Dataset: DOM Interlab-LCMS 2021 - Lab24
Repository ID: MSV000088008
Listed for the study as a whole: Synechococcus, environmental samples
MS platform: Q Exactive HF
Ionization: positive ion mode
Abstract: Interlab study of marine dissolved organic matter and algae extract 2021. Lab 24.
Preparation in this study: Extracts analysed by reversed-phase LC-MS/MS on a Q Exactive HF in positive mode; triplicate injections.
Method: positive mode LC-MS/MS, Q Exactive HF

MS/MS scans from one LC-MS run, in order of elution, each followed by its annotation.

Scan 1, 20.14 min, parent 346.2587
{"msms": [[62.947, 49], [81.070, 80, "C6H9+"], [83.086, 339, "C6H11+"], [97.101, 60, "C7H13+"], [109.101, 168, "C8H13+"], [111.044, 103, "C6H7O2+"], [115.112, 305, "C7H15O+"], [119.085, 71, "C9H11+"], [121.065, 95, "C8H9O+"], [121.101, 86, "C9H13+"], [123.117, 86, "C9H15+"], [127.075, 79, "C7H11O2+"], [133.101, 73, "C10H13+"], [136.084, 57], [137.059, 64, "C8H9O2+"], [139.075, 94, "C8H11O2+"], [163.112, 109, "C11H15O+"], [167.070, 80, "C9H11O3+"], [173.096, 77, "C12H13O+"], [181.123, 110, "C11H17O2+"], [187.111, 71, "C13H15O+"], [190.094, 62], [190.105, 61], [195.102, 114], [201.164, 180, "C15H21+"], [217.272, 124], [219.175, 433, "C15H23O+"], [228.874, 60], [247.169, 431, "C16H23O2+ (C2H13NO3 lost)"], [251.201, 135, "C16H27O2+ (C2H9NO3 lost)"], [257.038, 57], [265.180, 794, "C16H25O3+ (C2H11NO2 lost)"], [279.195, 999, "C17H27O3+ (CH9NO2 lost)"], [279.232, 72], [297.206, 420, "C17H29O4+ (CH7NO lost)"], [304.166, 135]]}
Call: Likely formula C18H32O5 ([M+NH4]+, ion C18H36NO5+).

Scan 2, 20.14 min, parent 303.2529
{"msms": [[55.055, 141, "C4H7+"], [57.070, 247, "C4H9+"], [67.054, 159, "C5H7+"], [69.070, 441, "C5H9+"], [81.070, 388, "C6H9+"], [83.086, 384, "C6H11+"], [85.101, 144, "C6H13+"], [93.070, 150, "C7H9+"], [95.086, 538, "C7H11+"], [97.101, 426, "C7H13+"], [107.086, 210, "C8H11+"], [109.101, 486, "C8H13+"], [111.117, 252, "C8H15+"], [113.096, 238, "C7H13O+"], [119.086, 220, "C9H11+"], [121.101, 229, "C9H13+"], [123.117, 226, "C9H15+"], [127.112, 262, "C8H15O+"], [133.101, 366, "C10H13+"], [135.117, 234, "C10H15+"], [137.096, 165, "C9H13O+"], [137.133, 235, "C10H17+"], [139.112, 156, "C9H15O+"], [147.117, 338, "C11H15+"], [151.112, 158, "C10H15O+"], [151.148, 191, "C11H19+"], [161.132, 300, "C12H17+"], [165.127, 178, "C11H17O+"], [175.148, 212], [179.143, 155], [217.195, 999, "C16H25+ (CH10O4 lost)"], [235.206, 774, "C16H27O+ (CH8O3 lost)"], [253.217, 287, "C16H29O2+ (CH6O2 lost)"], [255.159, 154], [257.165, 494], [271.227, 255, "C16H31O3+ (CH4O lost)"]]}
Call: Likely formula C17H34O4 ([M+H]+, ion C17H35O4+). Likely class: Fatty Acyls.
Structure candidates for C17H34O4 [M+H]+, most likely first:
  methyl 10,16-dihydroxyhexadecanoate, COC(=O)CCCCCCCCC(O)CCCCCCO (0.28)
  methyl 9,16-dihydroxyhexadecanoate, COC(=O)CCCCCCCC(O)CCCCCCCO (0.14)
  methyl 7,16-dihydroxyhexadecanoate, COC(=O)CCCCCC(O)CCCCCCCCCO (0.04)
  methyl 8,16-dihydroxyhexadecanoate, COC(=O)CCCCCCC(O)CCCCCCCCO (0.03)
  not listed (0.51)

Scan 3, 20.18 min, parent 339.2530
{"msms": [[81.070, 65, "C6H9+"], [93.070, 57, "C7H9+"], [95.086, 79, "C7H11+"], [97.101, 44, "C7H13+"], [99.080, 87, "C6H11O+"], [105.070, 51, "C8H9+"], [107.086, 75, "C8H11+"], [109.065, 80, "C7H9O+"], [109.101, 59, "C8H13+"], [119.086, 66, "C9H11+"], [121.101, 61, "C9H13+"], [125.096, 59, "C8H13O+"], [133.101, 58, "C10H13+"], [135.081, 65, "C9H11O+"], [147.117, 54, "C11H15+"], [151.112, 43, "C10H15O+"], [159.117, 49, "C12H15+"], [163.112, 56, "C11H15O+"], [165.127, 200, "C11H17O+"], [173.132, 55, "C13H17+"], [177.127, 61, "C12H17O+"], [181.159, 44, "C12H21O+"], [191.143, 44, "C13H19O+"], [247.169, 67], [261.186, 76, "C17H25O2+ (C3H10O2 lost)"], [261.221, 124, "C18H29O+ (C2H6O3 lost)"], [265.180, 52, "C16H25O3+ (C4H10O lost)"], [275.164, 66], [279.232, 45, "C18H31O2+ (C2H4O2 lost)"], [289.180, 218], [289.216, 735, "C19H29O2+ (CH6O2 lost)"], [307.154, 52], [307.191, 125], [307.227, 141, "C19H31O3+ (CH4O lost)"], [321.206, 47], [321.242, 999, "C20H33O3+ (H2O lost)"]]}
Call: Likely formula C20H34O4 ([M+H]+, ion C20H35O4+).
